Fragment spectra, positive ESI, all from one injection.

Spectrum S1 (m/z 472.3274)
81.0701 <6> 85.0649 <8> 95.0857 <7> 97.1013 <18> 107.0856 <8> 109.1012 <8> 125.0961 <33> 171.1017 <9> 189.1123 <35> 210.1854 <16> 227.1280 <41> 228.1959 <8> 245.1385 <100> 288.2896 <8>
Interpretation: Ion formula probably C25H46NO7+. (p = 0.53). It comes off at 9.9 min.
Peaks:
  81.0701 C6H9+
  85.0649 C5H9O+
  95.0857 C7H11+
  97.1013 C7H13+
  107.0856 C8H11+
  109.1012 C8H13+
  125.0961 C8H13O+
  171.1017 C9H15O3+
  189.1123 C9H17O4+
  210.1854 C13H24NO+
  227.1280 C12H19O4+
  228.1959 C13H26NO2+
  245.1385 C12H21O5+
  288.2896 C17H38NO2+

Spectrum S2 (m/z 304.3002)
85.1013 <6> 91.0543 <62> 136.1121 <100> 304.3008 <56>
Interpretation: Composition C21H38N+; not identified further. (p = 1.00). It comes off at 9.9 min.
Peaks:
  85.1013 C6H13+
  91.0543 C7H7+
  136.1121 C9H14N+
  304.3008 precursor

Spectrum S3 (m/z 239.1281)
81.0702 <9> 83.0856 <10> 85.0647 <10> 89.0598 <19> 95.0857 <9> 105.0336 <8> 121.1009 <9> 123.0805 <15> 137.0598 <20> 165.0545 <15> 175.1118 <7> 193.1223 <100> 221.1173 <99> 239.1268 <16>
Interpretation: Level 3: related to the [M+H-H2O]+ ion of 5-(6-Methyl-6-hydroxyheptyl)furan-2(5H)-one, CC(C)(O)CCCCCC1C=CC(=O)O1, with +CO2 (+43.9898 Da). (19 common, 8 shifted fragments) Ion formula C13H19O4+. The formula is firmer than the structure. It comes off at 9.9 min.
Peaks:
  81.0702 C6H9+
  83.0856 C6H11+
  89.0598 C4H9O2+
  95.0857 C7H11+
  121.1009 C9H13+
  137.0598 C8H9O2+
  165.0545 C9H9O3+ (C4H10O lost)
  193.1223 C12H17O2+ (CH2O2 lost)
  221.1173 C13H17O3+ (H2O lost)
  239.1268 precursor

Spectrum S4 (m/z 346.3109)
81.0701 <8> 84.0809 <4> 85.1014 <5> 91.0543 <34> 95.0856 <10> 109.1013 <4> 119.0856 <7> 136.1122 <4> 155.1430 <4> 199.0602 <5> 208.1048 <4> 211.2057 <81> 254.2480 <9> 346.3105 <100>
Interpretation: Composition C23H40NO+; not identified further. (p = 0.97). It comes off at 9.9 min.
Peaks:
  81.0701 C6H9+
  84.0809 C5H10N+
  85.1014 C6H13+
  91.0543 C7H7+
  95.0856 C7H11+
  109.1013 C8H13+
  119.0856 C9H11+
  136.1122 C9H14N+
  155.1430 C10H19O+
  211.2057 C14H27O+
  254.2480 C16H32NO+ (C7H8 lost)
  346.3105 precursor
Possible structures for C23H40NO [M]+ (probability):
  CCCCCCCCCC(=O)CCCC[N+](C)(C)Cc1ccccc1 (in silico) (0.12)
  other (0.88)

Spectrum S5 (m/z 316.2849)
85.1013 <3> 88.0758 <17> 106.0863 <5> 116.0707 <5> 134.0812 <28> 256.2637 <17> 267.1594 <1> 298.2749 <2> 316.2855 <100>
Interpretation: Likely formula C18H37NO3 ([M+H]+, ion C18H38NO3+). (p = 0.74). It comes off at 9.8 min.
Peaks:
  85.1013 C6H13+
  88.0758 C4H10NO+
  106.0863 C4H12NO2+
  116.0707 C5H10NO2+
  134.0812 C5H12NO3+
  256.2637 C16H34NO+ (C2H4O2 lost)
  298.2749 C18H36NO2+ (H2O lost)
  316.2855 precursor

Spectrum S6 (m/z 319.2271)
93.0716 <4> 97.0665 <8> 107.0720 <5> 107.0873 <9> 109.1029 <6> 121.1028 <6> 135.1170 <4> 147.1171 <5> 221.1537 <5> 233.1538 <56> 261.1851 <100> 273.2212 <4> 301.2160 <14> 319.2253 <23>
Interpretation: Composition C20H31O3+; not identified further. (p = 1.00). It comes off at 9.9 min.
Peaks:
  135.1170 C10H15+
  147.1171 C11H15+
  221.1537 C14H21O2+ (C6H10O lost)
  233.1538 C15H21O2+ (C5H10O lost)
  261.1851 C17H25O2+ (C3H6O lost)
  273.2212 C19H29O+ (CH2O2 lost)
  301.2160 C20H29O2+ (H2O lost)
  319.2253 precursor

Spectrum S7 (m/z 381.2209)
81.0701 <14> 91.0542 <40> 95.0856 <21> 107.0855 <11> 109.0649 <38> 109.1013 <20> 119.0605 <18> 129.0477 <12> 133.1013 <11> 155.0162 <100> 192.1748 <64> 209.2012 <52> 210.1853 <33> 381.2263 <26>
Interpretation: Likely formula C20H32N2O3S ([M+H]+, ion C20H33N2O3S+). (p = 0.72). It comes off at 9.8 min.
Peaks:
  81.0701 C6H9+
  91.0542 C7H7+
  95.0856 C7H11+
  107.0855 C8H11+
  109.0649 C7H9O+
  109.1013 C8H13+
  119.0605 C7H7N2+
  129.0477 C5H9N2S+
  133.1013 C10H13+
  155.0162 C7H7O2S+
  192.1748 C13H22N+
  209.2012 C13H25N2+
  210.1853 C13H24NO+

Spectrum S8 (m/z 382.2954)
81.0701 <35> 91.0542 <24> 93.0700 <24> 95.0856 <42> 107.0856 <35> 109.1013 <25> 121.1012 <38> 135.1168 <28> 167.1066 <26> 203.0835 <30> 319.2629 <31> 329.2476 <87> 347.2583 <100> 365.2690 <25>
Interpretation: Composition C22H40NO4+; not identified further. (p = 0.96). It comes off at 9.8 min.
Peaks:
  81.0701 C6H9+
  91.0542 C7H7+
  93.0700 C7H9+
  95.0856 C7H11+
  107.0856 C8H11+
  109.1013 C8H13+
  121.1012 C9H13+
  135.1168 C10H15+
  167.1066 C10H15O2+
  319.2629 C21H35O2+ (CH5NO2 lost)
  329.2476 C22H33O2+ (2 H2O + NH3 lost)
  347.2583 C22H35O3+ (H2O + NH3 lost)
  365.2690 C22H37O4+ (NH3 lost)

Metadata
Acquired on: Q Exactive
Run type: blank
Data set: DOM - Patagonia Fjord
Repository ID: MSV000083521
